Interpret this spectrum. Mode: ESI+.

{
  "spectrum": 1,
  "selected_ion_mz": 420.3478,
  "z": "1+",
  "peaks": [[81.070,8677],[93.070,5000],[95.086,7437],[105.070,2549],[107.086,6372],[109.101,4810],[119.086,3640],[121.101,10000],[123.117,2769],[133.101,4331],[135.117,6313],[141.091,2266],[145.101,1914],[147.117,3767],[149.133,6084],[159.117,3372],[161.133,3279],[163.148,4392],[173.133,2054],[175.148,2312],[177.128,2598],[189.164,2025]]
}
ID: The ion is C26H46NO3+. Likely class: Steroids and steroid derivatives. Elutes at 11.4 min.
Fragment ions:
81.070 C6H9+
93.070 C7H9+
95.086 C7H11+
105.070 C8H9+
107.086 C8H11+
109.101 C8H13+
119.086 C9H11+
121.101 C9H13+
123.117 C9H15+
133.101 C10H13+
135.117 C10H15+
141.091 C8H13O2+
145.101 C11H13+
147.117 C11H15+
149.133 C11H17+
159.117 C12H15+
161.133 C12H17+
163.148 C12H19+
173.133 C13H17+
175.148 C13H19+
177.128 C12H17O+
189.164 C14H21+

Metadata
Source given for the study: environmental samples
Mass spectrometer: Q Exactive
Study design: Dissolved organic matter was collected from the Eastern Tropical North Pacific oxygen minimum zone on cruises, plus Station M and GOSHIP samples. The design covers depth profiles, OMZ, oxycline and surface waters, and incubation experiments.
Sample metadata: method: C18 reverse phase, Q Exactive, positive ESI; setting: Station M; extract: solid phase extraction (PPL), methanol; material: dissolved organic matter from seawater (PPL extract)
Dataset: Lab ETNP 2017 and 2018
